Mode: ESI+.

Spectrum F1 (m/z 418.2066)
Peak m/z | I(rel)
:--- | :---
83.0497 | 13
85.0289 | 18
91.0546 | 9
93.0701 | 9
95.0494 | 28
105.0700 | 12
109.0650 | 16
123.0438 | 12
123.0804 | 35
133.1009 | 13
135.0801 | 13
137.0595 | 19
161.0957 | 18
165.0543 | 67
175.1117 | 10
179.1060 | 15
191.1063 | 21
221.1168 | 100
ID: C19H32NO9+; most likely C19H28O9 as [M+NH4]+. No structure assigned. Collision energy 27.5.
Peaks: m/z 221.1168 C13H17O3+; m/z 191.1063 C12H15O2+; m/z 179.1060 C11H15O2+; m/z 175.1117 C12H15O+; m/z 165.0543 C9H9O3+; m/z 161.0957 C11H13O+; m/z 137.0595 C8H9O2+; m/z 135.0801 C9H11O+; m/z 133.1009 C10H13+; m/z 123.0804 C8H11O+; m/z 123.0438 C7H7O2+; m/z 109.0650 C7H9O+; m/z 105.0700 C8H9+; m/z 95.0494 C6H7O+; m/z 93.0701 C7H9+; m/z 91.0546 C7H7+; m/z 85.0289 C4H5O2+; m/z 83.0497 C5H7O+
Chance of each structure for C19H28O9 [M+NH4]+: 19% Hexose +, CC1=CC(=O)CC(C)(C)C1(O)C=CC(=O)COC1OC(CO)C(O)C(O)C1O; 8% CC(=O)C=CC12OC1(C)C(=O)C(OC1OC(CO)C(O)C(O)C1O)CC2(C)C; 73% something else

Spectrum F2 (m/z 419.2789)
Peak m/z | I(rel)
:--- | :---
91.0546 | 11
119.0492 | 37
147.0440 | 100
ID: C25H39O5+; most likely C25H38O5 as [M+H]+. No structure assigned. Likely class: Cinnamic acids and derivatives. Collision energy 27.5.
Peaks: m/z 147.0440 C9H7O2+; m/z 119.0492 C8H7O+; m/z 91.0546 C7H7+
Chance of each structure for C25H38O5 [M+H]+: 48% O=C(O)CCCCCCCCCCCCCCCOC(=O)C=Cc1ccc(O)cc1; 52% something else

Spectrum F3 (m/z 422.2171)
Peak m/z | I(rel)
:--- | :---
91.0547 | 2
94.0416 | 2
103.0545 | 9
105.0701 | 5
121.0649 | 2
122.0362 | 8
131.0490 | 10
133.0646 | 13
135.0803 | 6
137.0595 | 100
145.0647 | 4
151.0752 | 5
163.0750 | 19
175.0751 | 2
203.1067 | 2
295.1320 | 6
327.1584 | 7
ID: C22H32NO7+; most likely C22H28O7 as [M+NH4]+. No structure assigned. Likely class: Dibenzylbutane lignans. Collision energy 27.5.
Peaks: m/z 327.1584 C20H23O4+; m/z 295.1320 C19H19O3+; m/z 163.0750 C10H11O2+; m/z 151.0752 C9H11O2+; m/z 145.0647 C10H9O+; m/z 137.0595 C8H9O2+; m/z 135.0803 C9H11O+; m/z 133.0646 C9H9O+; m/z 131.0490 C9H7O+; m/z 105.0701 C8H9+; m/z 103.0545 C8H7+
Chance of each structure for C22H28O7 [M+NH4]+: 19% COc1cc(CC(CO)C(COC(C)=O)Cc2ccc(O)c(OC)c2)ccc1O (in silico); 81% something else

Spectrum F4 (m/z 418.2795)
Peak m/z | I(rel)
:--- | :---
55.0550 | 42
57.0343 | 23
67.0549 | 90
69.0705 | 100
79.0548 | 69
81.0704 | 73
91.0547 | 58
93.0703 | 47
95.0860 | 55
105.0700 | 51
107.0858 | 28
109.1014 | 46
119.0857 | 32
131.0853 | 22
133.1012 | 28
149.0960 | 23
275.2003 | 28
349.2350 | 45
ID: C21H40NO7+; most likely C21H36O7 as [M+NH4]+. No structure assigned. Collision energy 27.5.
Peaks: m/z 275.2003 C18H27O2+; m/z 149.0960 C10H13O+; m/z 133.1012 C10H13+; m/z 131.0853 C10H11+; m/z 119.0857 C9H11+; m/z 109.1014 C8H13+; m/z 107.0858 C8H11+; m/z 105.0700 C8H9+; m/z 95.0860 C7H11+; m/z 93.0703 C7H9+; m/z 91.0547 C7H7+; m/z 81.0704 C6H9+; m/z 79.0548 C6H7+; m/z 69.0705 C5H9+; m/z 67.0549 C5H7+; m/z 57.0343 C3H5O+; m/z 55.0550 C4H7+

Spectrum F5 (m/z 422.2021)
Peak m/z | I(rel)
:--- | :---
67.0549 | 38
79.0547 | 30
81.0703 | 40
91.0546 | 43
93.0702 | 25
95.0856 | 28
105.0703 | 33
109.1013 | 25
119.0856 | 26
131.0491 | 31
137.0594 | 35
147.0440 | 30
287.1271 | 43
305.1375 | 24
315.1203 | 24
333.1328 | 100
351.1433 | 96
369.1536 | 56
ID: C18H32NO10+; most likely C18H28O10 as [M+NH4]+. No structure assigned. Collision energy 27.5.
Peaks: m/z 369.1536 C18H25O8+; m/z 351.1433 C18H23O7+; m/z 333.1328 C18H21O6+; m/z 305.1375 C17H21O5+; m/z 287.1271 C17H19O4+; m/z 147.0440 C9H7O2+; m/z 137.0594 C8H9O2+; m/z 131.0491 C9H7O+; m/z 119.0856 C9H11+; m/z 109.1013 C8H13+; m/z 105.0703 C8H9+; m/z 95.0856 C7H11+; m/z 93.0702 C7H9+; m/z 91.0546 C7H7+; m/z 81.0703 C6H9+; m/z 79.0547 C6H7+; m/z 67.0549 C5H7+
Chance of each structure for C18H28O10 [M+NH4]+: 18% O=C(O)CCCCCCCC1OC(O)CC1C1(O)C(=O)OC2C(O)COC21O; 82% something else

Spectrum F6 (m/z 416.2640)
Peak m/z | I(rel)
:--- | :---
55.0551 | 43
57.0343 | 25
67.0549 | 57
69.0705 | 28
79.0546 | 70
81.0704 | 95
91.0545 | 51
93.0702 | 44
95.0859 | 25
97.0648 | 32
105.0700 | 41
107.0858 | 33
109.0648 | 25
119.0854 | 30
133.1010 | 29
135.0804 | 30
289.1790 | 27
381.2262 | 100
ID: C21H38NO7+; most likely C21H34O7 as [M+NH4]+. No structure assigned. Collision energy 27.5.
Peaks: m/z 381.2262 C21H33O6+; m/z 289.1790 C18H25O3+; m/z 135.0804 C9H11O+; m/z 133.1010 C10H13+; m/z 119.0854 C9H11+; m/z 109.0648 C7H9O+; m/z 107.0858 C8H11+; m/z 105.0700 C8H9+; m/z 97.0648 C6H9O+; m/z 95.0859 C7H11+; m/z 93.0702 C7H9+; m/z 91.0545 C7H7+; m/z 81.0704 C6H9+; m/z 79.0546 C6H7+; m/z 69.0705 C5H9+; m/z 67.0549 C5H7+; m/z 57.0343 C3H5O+; m/z 55.0551 C4H7+

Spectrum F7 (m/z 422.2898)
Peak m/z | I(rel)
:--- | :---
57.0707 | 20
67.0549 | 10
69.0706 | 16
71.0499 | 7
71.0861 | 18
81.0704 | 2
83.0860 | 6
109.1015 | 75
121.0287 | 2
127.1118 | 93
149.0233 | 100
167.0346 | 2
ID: Composition C24H40NO5+; not identified further. Collision energy 27.5.
Peaks: m/z 149.0233 C8H5O3+; m/z 127.1118 C8H15O+; m/z 109.1015 C8H13+; m/z 83.0860 C6H11+; m/z 71.0861 C5H11+; m/z 71.0499 C4H7O+; m/z 69.0706 C5H9+; m/z 67.0549 C5H7+; m/z 57.0707 C4H9+

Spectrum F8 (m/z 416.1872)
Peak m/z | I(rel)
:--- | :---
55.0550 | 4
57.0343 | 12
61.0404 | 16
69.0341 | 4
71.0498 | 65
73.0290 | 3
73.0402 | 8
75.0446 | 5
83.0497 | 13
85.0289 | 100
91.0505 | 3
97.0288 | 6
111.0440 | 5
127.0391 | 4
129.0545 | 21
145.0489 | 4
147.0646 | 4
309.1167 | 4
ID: Level 4: C14H26N2O11 | [M+NH4]+. Collision energy 27.5.
Peaks: m/z 147.0646 C6H11O4+; m/z 145.0489 C6H9O4+; m/z 129.0545 C6H9O3+; m/z 127.0391 C6H7O3+; m/z 111.0440 C6H7O2+; m/z 97.0288 C5H5O2+; m/z 85.0289 C4H5O2+; m/z 83.0497 C5H7O+; m/z 75.0446 C3H7O2+; m/z 73.0402 C2H5N2O+; m/z 71.0498 C4H7O+; m/z 57.0343 C3H5O+; m/z 55.0550 C4H7+

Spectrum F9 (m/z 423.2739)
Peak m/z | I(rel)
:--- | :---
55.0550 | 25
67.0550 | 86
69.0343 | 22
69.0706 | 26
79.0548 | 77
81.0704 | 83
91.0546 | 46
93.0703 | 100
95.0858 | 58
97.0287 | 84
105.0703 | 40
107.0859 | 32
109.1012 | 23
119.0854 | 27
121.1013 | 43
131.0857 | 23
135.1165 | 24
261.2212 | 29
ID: Composition C24H39O6+; not identified further. Collision energy 27.5.
Peaks: m/z 261.2212 C18H29O+; m/z 135.1165 C10H15+; m/z 131.0857 C10H11+; m/z 121.1013 C9H13+; m/z 119.0854 C9H11+; m/z 109.1012 C8H13+; m/z 107.0859 C8H11+; m/z 105.0703 C8H9+; m/z 97.0287 C5H5O2+; m/z 95.0858 C7H11+; m/z 93.0703 C7H9+; m/z 91.0546 C7H7+; m/z 81.0704 C6H9+; m/z 79.0548 C6H7+; m/z 69.0706 C5H9+; m/z 69.0343 C4H5O+; m/z 67.0550 C5H7+; m/z 55.0550 C4H7+

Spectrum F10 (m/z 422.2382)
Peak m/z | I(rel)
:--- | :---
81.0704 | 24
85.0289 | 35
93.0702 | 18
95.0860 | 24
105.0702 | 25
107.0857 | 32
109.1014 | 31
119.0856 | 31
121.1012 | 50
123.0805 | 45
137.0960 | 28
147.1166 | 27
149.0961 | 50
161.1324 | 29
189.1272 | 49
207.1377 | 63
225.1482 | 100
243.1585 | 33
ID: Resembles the [M+NH4]+ spectrum of a known compound (CC(=O)CCC1=C(C)C(OC2OC(CO)C(O)C(O)C2O)C(O)CC1(C)C, m/z 406.2435); the precursor differs by +O. That gives C19H32O9 ([M+NH4]+). The link is tentative. Collision energy 27.5.
Peaks: m/z 243.1585 C13H23O4+; m/z 225.1482 C13H21O3+; m/z 207.1377 C13H19O2+; m/z 189.1272 C13H17O+; m/z 149.0961 C10H13O+; m/z 147.1166 C11H15+; m/z 137.0960 C9H13O+; m/z 123.0805 C8H11O+; m/z 121.1012 C9H13+; m/z 119.0856 C9H11+; m/z 109.1014 C8H13+; m/z 107.0857 C8H11+; m/z 105.0702 C8H9+; m/z 95.0860 C7H11+; m/z 93.0702 C7H9+; m/z 85.0289 C4H5O2+; m/z 81.0704 C6H9+

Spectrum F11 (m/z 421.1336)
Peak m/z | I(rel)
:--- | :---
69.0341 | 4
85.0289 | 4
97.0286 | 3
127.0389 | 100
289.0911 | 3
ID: [M+H]+ of C17H24O12; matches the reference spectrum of C(OC1OCC(O)(CO)C1O)C1OC(Oc2c(C)occc2=O)C(O)C(O)C1O. A positional isomer or stereoisomer could give the same spectrum. (Organic oxygen compounds / Organooxygen compounds). Collision energy 27.5.
Peaks: m/z 127.0389 C6H7O3+; m/z 97.0286 C5H5O2+; m/z 85.0289 C4H5O2+; m/z 69.0341 C4H5O+

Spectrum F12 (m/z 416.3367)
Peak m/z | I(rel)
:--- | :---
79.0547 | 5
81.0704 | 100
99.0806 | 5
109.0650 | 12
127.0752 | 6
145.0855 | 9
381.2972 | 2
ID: Tentative composition C23H46NO5+. Collision energy 27.5.
Peaks: m/z 145.0855 C7H13O3+; m/z 127.0752 C7H11O2+; m/z 109.0650 C7H9O+; m/z 99.0806 C6H11O+; m/z 81.0704 C6H9+; m/z 79.0547 C6H7+

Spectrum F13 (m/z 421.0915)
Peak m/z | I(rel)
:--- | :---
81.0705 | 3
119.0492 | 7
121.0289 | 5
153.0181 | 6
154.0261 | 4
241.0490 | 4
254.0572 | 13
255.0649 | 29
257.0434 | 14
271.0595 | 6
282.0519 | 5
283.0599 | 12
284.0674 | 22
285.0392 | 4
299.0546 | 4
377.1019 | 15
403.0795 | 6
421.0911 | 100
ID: C23H17O8+; most likely C23H16O8 as [M+H]+. No structure assigned. Collision energy 27.5.
Peaks: m/z 421.0911 C23H17O8+ (precursor); m/z 377.1019 C22H17O6+; m/z 299.0546 C16H11O6+; m/z 285.0392 C15H9O6+; m/z 284.0674 C16H12O5+•; m/z 283.0599 C16H11O5+; m/z 282.0519 C16H10O5+•; m/z 271.0595 C15H11O5+; m/z 255.0649 C15H11O4+; m/z 254.0572 C15H10O4+•; m/z 241.0490 C14H9O4+; m/z 154.0261 C7H6O4+•; m/z 153.0181 C7H5O4+; m/z 121.0289 C7H5O2+; m/z 119.0492 C8H7O+
Chance of each structure for C23H16O8 [M+H]+: 13% COc1cc2oc(-c3ccc(O)cc3)cc(=O)c2c(O)c1Oc1ccc(C(=O)O)cc1 (in silico); 87% something else

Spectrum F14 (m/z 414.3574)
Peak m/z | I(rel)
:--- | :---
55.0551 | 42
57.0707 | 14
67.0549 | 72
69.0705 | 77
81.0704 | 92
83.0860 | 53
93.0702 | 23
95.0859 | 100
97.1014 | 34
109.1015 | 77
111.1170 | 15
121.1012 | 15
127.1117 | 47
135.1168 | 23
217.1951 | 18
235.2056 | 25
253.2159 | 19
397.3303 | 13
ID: Composition C24H48NO4+; not identified further. Collision energy 27.5.
Peaks: m/z 397.3303 C24H45O4+; m/z 253.2159 C16H29O2+; m/z 217.1951 C16H25+; m/z 135.1168 C10H15+; m/z 127.1117 C8H15O+; m/z 121.1012 C9H13+; m/z 111.1170 C8H15+; m/z 109.1015 C8H13+; m/z 97.1014 C7H13+; m/z 95.0859 C7H11+; m/z 93.0702 C7H9+; m/z 83.0860 C6H11+; m/z 81.0704 C6H9+; m/z 69.0705 C5H9+; m/z 67.0549 C5H7+; m/z 57.0707 C4H9+; m/z 55.0551 C4H7+

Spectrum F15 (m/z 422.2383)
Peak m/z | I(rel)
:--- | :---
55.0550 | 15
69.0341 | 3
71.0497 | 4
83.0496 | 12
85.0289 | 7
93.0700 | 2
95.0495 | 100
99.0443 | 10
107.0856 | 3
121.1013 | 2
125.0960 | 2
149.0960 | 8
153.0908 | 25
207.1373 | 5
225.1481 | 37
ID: C19H36NO9+; most likely C19H32O9 as [M+NH4]+. No structure assigned. Collision energy 27.5.
Peaks: m/z 225.1481 C13H21O3+; m/z 207.1373 C13H19O2+; m/z 153.0908 C9H13O2+; m/z 149.0960 C10H13O+; m/z 99.0443 C5H7O2+; m/z 95.0495 C6H7O+; m/z 85.0289 C4H5O2+; m/z 83.0496 C5H7O+; m/z 71.0497 C4H7O+; m/z 55.0550 C4H7+

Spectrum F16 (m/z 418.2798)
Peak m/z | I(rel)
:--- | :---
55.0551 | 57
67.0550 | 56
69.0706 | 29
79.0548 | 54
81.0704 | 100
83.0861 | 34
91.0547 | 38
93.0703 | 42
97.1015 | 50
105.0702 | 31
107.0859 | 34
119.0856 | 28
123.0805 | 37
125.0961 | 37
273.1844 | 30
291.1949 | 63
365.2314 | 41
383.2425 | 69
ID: C21H40NO7+; most likely C21H36O7 as [M+NH4]+. No structure assigned. Collision energy 27.5.
Peaks: m/z 383.2425 C21H35O6+; m/z 365.2314 C21H33O5+; m/z 291.1949 C18H27O3+; m/z 273.1844 C18H25O2+; m/z 125.0961 C8H13O+; m/z 123.0805 C8H11O+; m/z 119.0856 C9H11+; m/z 107.0859 C8H11+; m/z 105.0702 C8H9+; m/z 97.1015 C7H13+; m/z 93.0703 C7H9+; m/z 91.0547 C7H7+; m/z 83.0861 C6H11+; m/z 81.0704 C6H9+; m/z 79.0548 C6H7+; m/z 69.0706 C5H9+; m/z 67.0550 C5H7+; m/z 55.0551 C4H7+

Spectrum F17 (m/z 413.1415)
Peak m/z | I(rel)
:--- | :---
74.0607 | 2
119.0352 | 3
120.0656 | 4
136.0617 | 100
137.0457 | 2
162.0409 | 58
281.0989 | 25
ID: [M+H]+, C15H20N6O8, CC(O)C(NC(=O)Nc1ncnc2c1ncn2C1OC(CO)C(O)C1O)C(=O)O, N6-Threonylcarbamoyladenosine [level 2]. (Nucleosides, nucleotides, and analogues / Purine nucleosides). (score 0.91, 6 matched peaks). Collision energy 27.5.
Peaks: m/z 281.0989 C10H13N6O4+; m/z 162.0409 C6H4N5O+; m/z 136.0617 C5H6N5+ protonated adenine; m/z 120.0656 C4H10NO3+; m/z 119.0352 C5H3N4+; m/z 74.0607 C3H8NO+

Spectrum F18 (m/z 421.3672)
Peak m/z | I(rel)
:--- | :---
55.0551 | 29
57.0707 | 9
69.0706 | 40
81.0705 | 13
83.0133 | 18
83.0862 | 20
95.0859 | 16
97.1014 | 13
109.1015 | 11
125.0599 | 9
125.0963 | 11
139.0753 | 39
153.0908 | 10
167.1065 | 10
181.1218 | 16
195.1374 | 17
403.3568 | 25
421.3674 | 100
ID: Composition C27H49O3+; not identified further. Collision energy 27.5.
Peaks: m/z 421.3674 C27H49O3+ (precursor); m/z 403.3568 C27H47O2+; m/z 195.1374 C12H19O2+; m/z 181.1218 C11H17O2+; m/z 167.1065 C10H15O2+; m/z 153.0908 C9H13O2+; m/z 139.0753 C8H11O2+; m/z 125.0963 C8H13O+; m/z 125.0599 C7H9O2+; m/z 109.1015 C8H13+; m/z 97.1014 C7H13+; m/z 95.0859 C7H11+; m/z 83.0862 C6H11+; m/z 83.0133 C4H3O2+; m/z 81.0705 C6H9+; m/z 69.0706 C5H9+; m/z 57.0707 C4H9+; m/z 55.0551 C4H7+

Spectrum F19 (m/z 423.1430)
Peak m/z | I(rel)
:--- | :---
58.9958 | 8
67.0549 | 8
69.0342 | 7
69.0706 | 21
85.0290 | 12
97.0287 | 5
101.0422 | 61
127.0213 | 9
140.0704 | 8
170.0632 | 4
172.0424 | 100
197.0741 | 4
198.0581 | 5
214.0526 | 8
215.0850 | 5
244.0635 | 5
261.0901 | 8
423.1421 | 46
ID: C16H27N2O9S+; most likely C16H26N2O9S as [M+H]+. No structure assigned. Collision energy 27.5.
Peaks: m/z 423.1421 C16H27N2O9S+ (precursor); m/z 261.0901 C10H17N2O4S+; m/z 244.0635 C10H14NO4S+; m/z 215.0850 C9H15N2O2S+; m/z 198.0581 C9H12NO2S+; m/z 197.0741 C9H13N2OS+; m/z 172.0424 C7H10NO2S+; m/z 170.0632 C8H12NOS+; m/z 140.0704 C7H10NO2+; m/z 127.0213 C6H7OS+; m/z 101.0422 C5H9S+; m/z 97.0287 C5H5O2+; m/z 85.0290 C4H5O2+; m/z 69.0706 C5H9+; m/z 69.0342 C4H5O+; m/z 67.0549 C5H7+; m/z 58.9958 C2H3S+

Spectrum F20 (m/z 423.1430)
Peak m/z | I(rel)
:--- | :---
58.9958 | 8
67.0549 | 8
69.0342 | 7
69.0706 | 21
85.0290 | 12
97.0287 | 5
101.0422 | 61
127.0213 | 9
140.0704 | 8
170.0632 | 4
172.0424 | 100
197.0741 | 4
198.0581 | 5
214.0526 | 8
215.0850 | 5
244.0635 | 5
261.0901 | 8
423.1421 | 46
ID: C16H27N2O9S+; most likely C16H26N2O9S as [M+H]+. No structure assigned. Collision energy 27.5.
Peaks: m/z 423.1421 C16H27N2O9S+ (precursor); m/z 261.0901 C10H17N2O4S+; m/z 244.0635 C10H14NO4S+; m/z 215.0850 C9H15N2O2S+; m/z 198.0581 C9H12NO2S+; m/z 197.0741 C9H13N2OS+; m/z 172.0424 C7H10NO2S+; m/z 170.0632 C8H12NOS+; m/z 140.0704 C7H10NO2+; m/z 127.0213 C6H7OS+; m/z 101.0422 C5H9S+; m/z 97.0287 C5H5O2+; m/z 85.0290 C4H5O2+; m/z 69.0706 C5H9+; m/z 69.0342 C4H5O+; m/z 67.0549 C5H7+; m/z 58.9958 C2H3S+

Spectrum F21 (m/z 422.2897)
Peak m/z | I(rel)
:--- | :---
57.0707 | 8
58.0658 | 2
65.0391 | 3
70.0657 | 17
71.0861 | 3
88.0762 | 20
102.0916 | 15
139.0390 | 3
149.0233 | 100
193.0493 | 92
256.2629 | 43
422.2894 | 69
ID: Composition C24H40NO5+; not identified further. Likely class: Benzene and substituted derivatives. Collision energy 27.5.
Peaks: m/z 422.2894 C24H40NO5+ (precursor); m/z 256.2629 C16H34NO+; m/z 193.0493 C10H9O4+; m/z 149.0233 C8H5O3+; m/z 102.0916 C5H12NO+; m/z 88.0762 C4H10NO+; m/z 70.0657 C4H8N+; m/z 57.0707 C4H9+

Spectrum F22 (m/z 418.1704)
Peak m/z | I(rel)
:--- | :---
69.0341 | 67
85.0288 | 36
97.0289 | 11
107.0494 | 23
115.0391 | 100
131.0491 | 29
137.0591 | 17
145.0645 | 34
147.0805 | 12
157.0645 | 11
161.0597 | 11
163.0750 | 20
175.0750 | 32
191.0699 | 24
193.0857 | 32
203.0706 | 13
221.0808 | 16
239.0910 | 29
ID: Tentative composition C18H28NO10+. Collision energy 27.5.
Peaks: m/z 239.0910 C12H15O5+; m/z 221.0808 C12H13O4+; m/z 203.0706 C12H11O3+; m/z 193.0857 C11H13O3+; m/z 191.0699 C11H11O3+; m/z 175.0750 C11H11O2+; m/z 163.0750 C10H11O2+; m/z 161.0597 C10H9O2+; m/z 157.0645 C11H9O+; m/z 147.0805 C10H11O+; m/z 145.0645 C10H9O+; m/z 137.0591 C8H9O2+; m/z 131.0491 C9H7O+; m/z 115.0391 C5H7O3+; m/z 107.0494 C7H7O+; m/z 97.0289 C5H5O2+; m/z 85.0288 C4H5O2+; m/z 69.0341 C4H5O+

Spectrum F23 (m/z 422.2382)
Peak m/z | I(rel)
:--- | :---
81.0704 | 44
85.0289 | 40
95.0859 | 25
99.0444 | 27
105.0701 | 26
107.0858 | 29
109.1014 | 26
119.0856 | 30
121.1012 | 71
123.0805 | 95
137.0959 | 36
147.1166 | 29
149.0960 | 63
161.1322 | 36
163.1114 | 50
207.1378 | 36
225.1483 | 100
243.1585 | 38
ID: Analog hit: 12:4+3O fatty acyl hexoside | O=C(O)CC1CCC(=O)C1CC=CCCOC1OC(CO)C(O)C(O)C1O | [M+NH4]+ | delta +16.0313 | +CH4. Ion C19H36NO9+, neutral C19H32O9. Treat the relationship as a lead only. Collision energy 27.5.
Peaks: m/z 243.1585 C13H23O4+; m/z 225.1483 C13H21O3+; m/z 207.1378 C13H19O2+; m/z 163.1114 C11H15O+; m/z 161.1322 C12H17+; m/z 149.0960 C10H13O+; m/z 147.1166 C11H15+; m/z 137.0959 C9H13O+; m/z 123.0805 C8H11O+; m/z 121.1012 C9H13+; m/z 119.0856 C9H11+; m/z 109.1014 C8H13+; m/z 107.0858 C8H11+; m/z 105.0701 C8H9+; m/z 95.0859 C7H11+; m/z 85.0289 C4H5O2+; m/z 81.0704 C6H9+

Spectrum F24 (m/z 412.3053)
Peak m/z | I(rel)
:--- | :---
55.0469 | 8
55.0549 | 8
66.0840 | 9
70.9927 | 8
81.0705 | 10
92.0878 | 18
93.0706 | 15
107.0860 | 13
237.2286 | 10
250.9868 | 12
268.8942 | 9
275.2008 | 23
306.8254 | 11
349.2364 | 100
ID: Composition C23H42NO5+; not identified further. Collision energy 27.5.
Peaks: m/z 349.2364 C21H33O4+; m/z 107.0860 C8H11+; m/z 93.0706 C7H9+; m/z 81.0705 C6H9+; m/z 55.0549 C4H7+

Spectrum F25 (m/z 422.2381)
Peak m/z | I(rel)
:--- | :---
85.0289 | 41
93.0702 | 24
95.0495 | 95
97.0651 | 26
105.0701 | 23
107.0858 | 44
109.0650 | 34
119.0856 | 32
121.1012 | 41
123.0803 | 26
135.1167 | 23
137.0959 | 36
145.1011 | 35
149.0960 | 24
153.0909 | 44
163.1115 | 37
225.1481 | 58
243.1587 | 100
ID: C19H36NO9+; most likely C19H32O9 as [M+NH4]+. No structure assigned. Collision energy 27.5.
Peaks: m/z 243.1587 C13H23O4+; m/z 225.1481 C13H21O3+; m/z 163.1115 C11H15O+; m/z 153.0909 C9H13O2+; m/z 149.0960 C10H13O+; m/z 145.1011 C11H13+; m/z 137.0959 C9H13O+; m/z 135.1167 C10H15+; m/z 123.0803 C8H11O+; m/z 121.1012 C9H13+; m/z 119.0856 C9H11+; m/z 109.0650 C7H9O+; m/z 107.0858 C8H11+; m/z 105.0701 C8H9+; m/z 97.0651 C6H9O+; m/z 95.0495 C6H7O+; m/z 93.0702 C7H9+; m/z 85.0289 C4H5O2+

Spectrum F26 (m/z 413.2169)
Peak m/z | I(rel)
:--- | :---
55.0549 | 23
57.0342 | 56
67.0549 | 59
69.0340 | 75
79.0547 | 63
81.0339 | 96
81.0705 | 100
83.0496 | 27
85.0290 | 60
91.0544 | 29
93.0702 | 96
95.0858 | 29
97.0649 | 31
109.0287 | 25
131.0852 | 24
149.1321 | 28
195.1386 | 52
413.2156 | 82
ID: Composition C21H33O8+; not identified further. Collision energy 27.5.
Peaks: m/z 413.2156 C21H33O8+ (precursor); m/z 195.1386 C12H19O2+; m/z 149.1321 C11H17+; m/z 131.0852 C10H11+; m/z 109.0287 C6H5O2+; m/z 97.0649 C6H9O+; m/z 95.0858 C7H11+; m/z 93.0702 C7H9+; m/z 91.0544 C7H7+; m/z 85.0290 C4H5O2+; m/z 83.0496 C5H7O+; m/z 81.0705 C6H9+; m/z 81.0339 C5H5O+; m/z 79.0547 C6H7+; m/z 69.0340 C4H5O+; m/z 67.0549 C5H7+; m/z 57.0342 C3H5O+; m/z 55.0549 C4H7+

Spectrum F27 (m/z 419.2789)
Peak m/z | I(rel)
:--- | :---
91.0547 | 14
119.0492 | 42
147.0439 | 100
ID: C25H39O5+; most likely C25H38O5 as [M+H]+. No structure assigned. Likely class: Cinnamic acids and derivatives. Collision energy 27.5.
Peaks: m/z 147.0439 C9H7O2+; m/z 119.0492 C8H7O+; m/z 91.0547 C7H7+
Chance of each structure for C25H38O5 [M+H]+: 48% O=C(O)CCCCCCCCCCCCCCCOC(=O)C=Cc1ccc(O)cc1; 52% something else

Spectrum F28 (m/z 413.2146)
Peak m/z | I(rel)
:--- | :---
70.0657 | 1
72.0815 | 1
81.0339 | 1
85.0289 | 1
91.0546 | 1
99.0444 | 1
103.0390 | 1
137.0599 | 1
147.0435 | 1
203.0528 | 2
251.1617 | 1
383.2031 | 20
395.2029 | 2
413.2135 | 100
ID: C19H34NaO8+; most likely C19H34O8 as [M+Na]+. No structure assigned. Collision energy 27.5.
Peaks: m/z 413.2135 C19H34NaO8+ (precursor); m/z 395.2029 C19H32NaO7+; m/z 383.2031 C18H32NaO7+; m/z 203.0528 C6H12NaO6+; m/z 85.0289 C4H5O2+

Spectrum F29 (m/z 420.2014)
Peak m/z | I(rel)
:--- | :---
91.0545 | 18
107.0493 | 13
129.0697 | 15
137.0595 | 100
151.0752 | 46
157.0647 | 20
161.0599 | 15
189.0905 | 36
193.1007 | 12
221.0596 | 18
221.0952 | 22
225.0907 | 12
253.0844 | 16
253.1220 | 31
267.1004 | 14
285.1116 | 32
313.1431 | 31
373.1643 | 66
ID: C22H30NO7+; most likely C22H26O7 as [M+NH4]+. No structure assigned. Collision energy 27.5.
Peaks: m/z 373.1643 C21H25O6+; m/z 313.1431 C19H21O4+; m/z 285.1116 C17H17O4+; m/z 253.1220 C17H17O2+; m/z 225.0907 C15H13O2+; m/z 221.0596 C15H9O2+; m/z 193.1007 C15H13+; m/z 189.0905 C12H13O2+; m/z 161.0599 C10H9O2+; m/z 157.0647 C11H9O+; m/z 151.0752 C9H11O2+; m/z 137.0595 C8H9O2+; m/z 129.0697 C10H9+; m/z 107.0493 C7H7O+; m/z 91.0545 C7H7+
Chance of each structure for C22H26O7 [M+NH4]+: 10% COc1cc(C2Oc3c(OC)cc(CCCOC(C)=O)cc3C2CO)ccc1O; 90% something else

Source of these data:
Species named by the depositors: Cycas revoluta
Mass spectrometer: Q Exactive
Project: Reference metabolome of Cycas revoluta, several tissues, redundant spectra removed
